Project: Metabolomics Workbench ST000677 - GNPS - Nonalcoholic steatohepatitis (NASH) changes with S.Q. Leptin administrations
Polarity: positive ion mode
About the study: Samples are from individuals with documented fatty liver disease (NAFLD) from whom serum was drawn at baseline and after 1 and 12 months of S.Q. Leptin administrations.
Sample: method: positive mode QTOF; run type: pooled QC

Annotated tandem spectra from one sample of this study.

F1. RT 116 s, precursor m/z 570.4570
89.060:5[C4H9O2+] 133.086:11[C6H13O3+] 177.112:7[C8H17O4+] 221.138:2[C10H21O5+] 327.202:2[C14H31O8+] 371.228:48[C16H35O9+ (loss of C13H29N)] 511.281:5 512.363:3 553.430:9[C29H61O9+ (loss of NH3)] 570.457:100[precursor]
Call: Likely formula C29H60O9 ([M+NH4]+, ion C29H64NO9+). Class: Organooxygen compounds.
Structure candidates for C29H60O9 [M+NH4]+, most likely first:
CCCCCCCCCCCC(C)OCCOCCOCCOCCOCCOCCOCCOCCO 0.23
CCCCCCCCCCCCCOCCOCCOCCOCCOCCOCCOCCOCCO 0.06
CCCCCCC(CCCCCC)OCCOCCOCCOCCOCCOCCOCCOCCO (in silico) 0.03
not listed 0.68

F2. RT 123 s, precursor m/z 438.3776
89.061:12 133.086:21 177.111:7 195.123:3 239.149:100[C10H23O6+ (loss of C13H29N)] 266.285:10 284.295:5 420.283:5 421.353:46[C23H49O6+ (loss of NH3)] 438.378:87[precursor]
Call: Likely formula C23H48O6 ([M+NH4]+, ion C23H52NO6+). Class: Organooxygen compounds.
Structure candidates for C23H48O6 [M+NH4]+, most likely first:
2-[2-[2-[2-(2-tridecoxyethoxy)ethoxy]ethoxy]ethoxy]ethanol, CCCCCCCCCCCCCOCCOCCOCCOCCOCCO 0.20
CCCCCCCCCCCC(C)OCCOCCOCCOCCOCCO (in silico) 0.08
CC(C)CC(C)CCCC(C)CCOCCOCCOCCOCCOCCO 0.03
not listed 0.69

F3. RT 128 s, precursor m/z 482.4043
89.060:12 133.086:21 177.111:12 195.123:3 239.148:3 283.051:2 283.176:84[C12H27O7+ (loss of C13H29N)] 465.133:2 465.380:33[C25H53O7+ (loss of NH3)] 482.404:100[precursor]
Call: Likely formula C25H52O7 ([M+NH4]+, ion C25H56NO7+). Class: Organooxygen compounds.
Structure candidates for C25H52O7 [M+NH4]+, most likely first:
CCCCCCCCCCCCCOCCOCCOCCOCCOCCOCCO 0.22
CCCCCCCCCCCC(C)OCCOCCOCCOCCOCCOCCO (in silico) 0.10
not listed 0.68

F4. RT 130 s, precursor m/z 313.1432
59.064:6 91.054:63[C7H7+] 121.024:8 133.066:4 149.024:100[C8H5O3+ (loss of C11H16O)] 149.132:2 205.087:27[C12H13O3+ (loss of C7H8O)] 239.068:10 295.193:93 313.142:33[precursor]
Call: [M+H]+ of C19H20O4: Benzyl butyl phthalate, CCCCOC(=O)c1ccccc1C(=O)OCc1ccccc1, or an isomer much like it. Class: Benzene and substituted derivatives.
Structure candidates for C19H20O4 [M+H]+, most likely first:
Benzyl butyl phthalate, CCCCOC(=O)c1ccccc1C(=O)OCc1ccccc1 0.93
not listed 0.07

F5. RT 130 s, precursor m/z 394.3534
89.060:15 107.069:1 133.085:20 151.096:4 177.112:7 195.122:100[C8H19O5+ (loss of C13H29N)] 377.326:74[C21H45O5+ (loss of NH3)] 394.352:56[precursor]
Call: Likely formula C21H44O5 ([M+NH4]+, ion C21H48NO5+). Class: Organooxygen compounds.
Structure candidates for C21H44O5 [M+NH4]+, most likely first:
2-[2-[2-(2-tridecoxyethoxy)ethoxy]ethoxy]ethanol, CCCCCCCCCCCCCOCCOCCOCCOCCO 0.26
2-[2-[2-[2-(11-methyldodecoxy)ethoxy]ethoxy]ethoxy]ethanol, CC(C)CCCCCCCCCCOCCOCCOCCOCCO 0.03
not listed 0.71

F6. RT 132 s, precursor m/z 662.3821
115.088:16 132.111:63 132.138:100[C7H18NO+] 184.074:78 259.166:44 525.278:23 525.303:13[C35H41O4+ (loss of CH16NO4P)] 602.441:17 645.350:66 645.424:13
Call: phosphatidylcholine; PC 28:8; C36H56NO8P; [M+H]+. Sum composition; the individual chains are not resolved.

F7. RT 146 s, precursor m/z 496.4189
89.060:8 104.108:3 133.086:13 177.112:7 184.072:13 239.148:2 283.175:63[C12H27O7+] 478.333:5 479.395:19[C26H55O7+ (loss of NH3)] 496.419:100[precursor]
Call: Likely formula C26H54O7 ([M+NH4]+, ion C26H58NO7+). Class: Organooxygen compounds.
Structure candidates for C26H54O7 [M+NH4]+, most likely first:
3,6,9,12,15,18-Hexaoxadotriacontan-1-ol, CCCCCCCCCCCCCCOCCOCCOCCOCCOCCOCCO 0.48
CCCCCCCCCCCCC(C)OCCOCCOCCOCCOCCOCCO (in silico) 0.05
not listed 0.47

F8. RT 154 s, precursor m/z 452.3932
89.060:14 133.086:23 151.096:3 177.112:7 195.122:3 239.149:100[C10H23O6+] 435.368:49[C24H51O6+ (loss of NH3)] 452.395:93[precursor]
Call: Likely formula C24H50O6 ([M+NH4]+, ion C24H54NO6+). Class: Organooxygen compounds.
Structure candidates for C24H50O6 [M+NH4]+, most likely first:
CCCCCCCCCCCCCCOCCOCCOCCOCCOCCO 0.43
CCCCCCCCCCCCC(C)OCCOCCOCCOCCOCCO (in silico) 0.05
not listed 0.52

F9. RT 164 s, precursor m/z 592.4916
279.230:7[C18H31O2+] 291.231:4 389.342:7[C26H45O2+] 403.355:21[C27H47O2+ (loss of C9H19NO3)] 461.362:5[C29H49O4+ (loss of C7H17NO)] 475.379:6[C30H51O4+ (loss of C6H15NO)] 521.432:6 539.441:14 557.458:100[C36H61O4+ (loss of H2O + NH3)] 575.465:98[C36H63O5+ (loss of NH3)]
Call: Likely formula C36H62O5 ([M+NH4]+, ion C36H66NO5+).

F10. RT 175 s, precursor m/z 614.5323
179.143:2 245.227:14[C18H29+] 263.236:26[C18H31O+] 281.247:100[C18H33O2+] 299.258:34[C18H35O3+] 317.268:88[C18H37O4+] 561.485:15[C36H65O4+ (loss of 2 H2O + NH3)] 579.497:37[C36H67O5+ (loss of H2O + NH3)] 597.507:44[C36H69O6+ (loss of NH3)] 614.534:41[precursor]
Call: Likely formula C36H68O6 ([M+NH4]+, ion C36H72NO6+).

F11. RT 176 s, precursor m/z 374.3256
81.075:6 121.100:9 135.118:8 247.241:26[C18H31+ (loss of C3H13NO4)] 265.253:72[C18H33O+ (loss of C3H11NO3)] 283.264:14[C18H35O2+ (loss of C3H9NO2)] 339.289:84[C21H39O3+ (loss of H2O + NH3)] 357.299:100[C21H41O4+ (loss of NH3)] 358.061:7 374.326:42[precursor]
Call: [M+NH4]+ of MG 18:1, C21H40O4.

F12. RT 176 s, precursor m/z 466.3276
155.009:1 294.316:29[C20H40N+ (loss of C3H9O6P)] 312.326:14[C20H42NO+ (loss of C3H7O5P)] 392.293:3[C20H43NO4P+ (loss of C3H6O2)] 403.359:1 413.339:1 431.348:2 448.318:13[C23H47NO5P+ (loss of H2O)] 449.367:2 466.330:100[precursor]
Call: Likely formula C23H48NO6P ([M+H]+, ion C23H49NO6P+). Class: Glycerophospholipids.

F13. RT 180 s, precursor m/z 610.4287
151.075:24[C9H11O2+] 175.076:2 417.372:74[C28H49O2+ (loss of C6H11NO6)] 441.373:6[C30H49O2+ (loss of C4H11NO6)] 482.376:10[C32H50O3+•] 513.393:2 557.384:23[C34H53O6+ (loss of 2 H2O + NH3)] 575.482:1 593.402:4[C34H57O8+ (loss of NH3)] 610.432:100[precursor]
Call: Likely formula C34H56O8 ([M+NH4]+, ion C34H60NO8+). Class: Prenol lipids.
Structure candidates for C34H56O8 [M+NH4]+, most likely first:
Cc1c(OC2OC(C(=O)O)C(O)C(O)C2O)cc2c(c1C)OC(C)(CCCC(C)CCCC(C)CCCC(C)C)CC2 (in silico) 0.19
not listed 0.81

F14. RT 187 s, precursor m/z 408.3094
149.023:98[C8H5O3+] 167.033:16 221.174:44[C11H25O4+ (loss of C13H17N)] 250.176:67 266.176:25[C15H24NO3+ (loss of C9H18O)] 279.162:18 391.286:100[C24H39O4+ (loss of NH3)] 391.342:9 406.298:13 408.312:91[precursor]
Call: The ion is C24H42NO4+. Class: Benzene and substituted derivatives.

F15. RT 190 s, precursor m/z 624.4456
141.019:1 165.091:32[C10H13O2+] 429.374:1 431.389:100[C29H51O2+ (loss of C6H11NO6)] 607.423:16[C35H59O8+ (loss of NH3)] 624.448:72[precursor]
Call: Likely formula C35H58O8 ([M+NH4]+, ion C35H62NO8+). Class: Prenol lipids.
Structure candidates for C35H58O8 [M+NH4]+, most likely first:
Cc1c(C)c2c(c(C)c1OC1OC(C(=O)O)C(O)C(O)C1O)CCC(C)(CCCC(C)CCCC(C)CCCC(C)C)O2 (in silico) 0.23
not listed 0.77

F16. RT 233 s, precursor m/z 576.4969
279.161:2 279.230:37[C18H31O2+] 280.164:2 375.326:3 417.371:2 475.380:2 523.452:6[C36H59O2+ (loss of 2 H2O + NH3)] 541.461:15[C36H61O3+ (loss of H2O + NH3)] 559.473:100[C36H63O4+ (loss of NH3)] 576.496:94[precursor]
Call: Likely formula C36H62O4 ([M+NH4]+, ion C36H66NO4+). Class: Fatty Acyls.

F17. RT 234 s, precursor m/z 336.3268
81.071:5[C6H9+] 83.086:3[C6H11+] 95.085:3[C7H11+] 97.102:3[C7H13+] 109.101:3[C8H13+] 121.103:3 263.231:3 301.288:13[C22H37+ (loss of H2O + NH3)] 319.299:48[C22H39O+ (loss of NH3)] 336.326:100[precursor]
Call: The ion is C22H42NO+.

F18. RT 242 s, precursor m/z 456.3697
315.303:16[C23H39+ (loss of C3H11NO5)] 317.321:6[C23H41+ (loss of C3H9NO5)] 333.316:29[C23H41O+ (loss of C3H9NO4)] 335.330:6[C23H43O+ (loss of C3H7NO4)] 351.326:41[C23H43O2+ (loss of C3H7NO3)] 361.310:12[C24H41O2+ (loss of C2H9NO3)] 379.322:9[C24H43O3+ (loss of C2H7NO2)] 415.270:12 439.342:100[C26H47O5+ (loss of NH3)] 456.370:50[precursor]
Call: Likely formula C26H46O5 ([M+NH4]+, ion C26H50NO5+). Class: Fatty Acyls.
Structure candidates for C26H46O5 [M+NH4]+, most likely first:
CCCCCCCCCCCCCCCCCC=C1CC(CO)(COC(C)=O)OC1=O 0.46
not listed 0.54

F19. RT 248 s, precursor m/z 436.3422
57.073:1 71.086:1 149.023:41[C8H5O3+] 167.036:8 217.051:1 261.153:4 279.158:11[C16H23O4+ (loss of C10H23N)] 377.129:2 391.284:53[C24H39O4+ (loss of C2H7N)] 436.340:100[precursor]
Call: Likely formula C26H42O4 ([M+NH4]+, ion C26H46NO4+). Class: Benzene and substituted derivatives.

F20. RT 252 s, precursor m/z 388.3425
71.087:3 83.051:2 101.060:8[C5H9O2+] 111.044:15[C6H7O2+] 129.054:49[C6H9O3+] 147.064:15[C6H11O4+] 241.179:16 259.189:21[C14H27O4+ (loss of C8H19N)] 371.315:100[C22H43O4+ (loss of NH3)] 388.344:14[precursor]
Call: The ion is C22H46NO4+. Class: Fatty Acyls.

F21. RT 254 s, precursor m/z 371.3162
59.064:5 71.086:6[C5H11+] 101.060:15[C5H9O2+] 111.044:25[C6H7O2+] 129.054:94[C6H9O3+] 147.064:22[C6H11O4+] 241.180:20[C14H25O3+ (loss of C8H18O)] 259.189:30[C14H27O4+ (loss of C8H16)] 268.977:6 371.316:100[precursor]
Call: The ion is C22H43O4+. Class: Fatty Acyls.

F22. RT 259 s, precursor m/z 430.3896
98.095:1[C6H12N+] 116.107:1[C6H14NO+] 156.137:3[C9H18NO+] 174.148:12[C9H20NO2+] 297.279:12[C19H37O2+ (loss of C6H15NO2)] 395.357:1 412.379:1[C25H50NO3+ (loss of H2O)] 413.351:1 430.389:100[precursor]
Call: Likely formula C25H51NO4 ([M+H]+, ion C25H52NO4+). Class: Fatty Acyls.
Structure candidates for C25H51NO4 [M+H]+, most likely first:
CCCCCCCCCCCCCCCC(=O)OC(C)CN(CC(C)O)CC(C)O (in silico) 0.17
not listed 0.83

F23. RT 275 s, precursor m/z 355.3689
69.071:2 83.086:2 97.102:2 121.100:1 135.116:2 149.133:2 303.302:12 321.315:16 338.341:100[C22H44NO+ (loss of NH3)] 355.368:4[precursor]
Call: Ion formula probably C22H47N2O+.

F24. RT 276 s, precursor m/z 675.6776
184.072:28 185.076:9 186.077:4 303.303:4[C22H39+] 321.316:9[C22H41O+] 338.342:100[C22H44NO+] 616.174:3 657.511:1 675.678:46[precursor]
Call: The ion is C44H87N2O2+.

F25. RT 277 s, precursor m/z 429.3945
67.055:4 109.101:64[C8H13+] 127.111:12[C8H15O+] 257.198:2 267.270:5[C18H35O+ (loss of C8H18O3)] 368.976:3 393.373:55[C26H49O2+ (loss of 2 H2O)] 411.383:100[C26H51O3+ (loss of H2O)] 412.389:3 429.391:19[precursor]
Call: Likely formula C26H52O4 ([M+H]+, ion C26H53O4+). Class: Fatty Acyls.

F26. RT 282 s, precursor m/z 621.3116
215.143:5[C15H19O+] 223.052:11[C11H12O3P+] 271.206:11[C19H27O+] 279.115:14[C15H20O3P+] 335.178:17 433.156:6[C19H31O7P2+ (loss of C14H20)] 453.124:21[C21H27O7P2+ (loss of C12H24)] 509.186:52[C25H35O7P2+ (loss of C8H16)] 565.249:41[C29H43O7P2+ (loss of C4H8)] 621.311:100[precursor]
Call: Likely formula C33H50O7P2 ([M+H]+, ion C33H51O7P2+). Class: Benzene and substituted derivatives.
Structure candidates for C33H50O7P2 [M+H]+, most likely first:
CC(C)(C)c1ccc(OP2OCC3(CO2)COP(=O)(Oc2ccc(C(C)(C)C)cc2C(C)(C)C)OC3)c(C(C)(C)C)c1 0.30
CC(C)(C)c1ccc(OP2(=O)OCC3(CO2)COP(=O)(c2ccc(C(C)(C)C)cc2C(C)(C)C)OC3)c(C(C)(C)C)c1 (in silico) 0.04
not listed 0.66

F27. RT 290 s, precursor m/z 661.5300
124.999:1 184.072:43[C5H15NO4P+] 643.518:1 661.528:100[precursor]
Call: Likely formula C36H73N2O6P ([M+H]+, ion C36H74N2O6P+). Class: Sphingolipids.

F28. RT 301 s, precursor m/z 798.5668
149.023:1 184.072:21[C5H15NO4P+] 391.284:8[C24H39O4+] 780.552:92[C44H79NO8P+ (loss of H2O)] 798.565:100[precursor]
Call: Likely formula C44H80NO9P ([M+H]+, ion C44H81NO9P+). Class: Glycerophospholipids.

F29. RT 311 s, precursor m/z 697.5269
146.981:1 474.468:1 492.476:1 514.459:22 638.453:41[C34H66NNaO6P+ (loss of C3H9N)] 695.305:1 697.526:100[precursor]
Call: [M+Na]+ of SM 32:1;O2, C37H75N2O6P.

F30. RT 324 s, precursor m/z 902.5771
339.292:4 625.521:100[C41H69O4+] 885.554:20 902.578:26[precursor]
Call: Likely formula C47H81O13P ([M+NH4]+, ion C47H85NO13P+). Class: Glycerophospholipids.
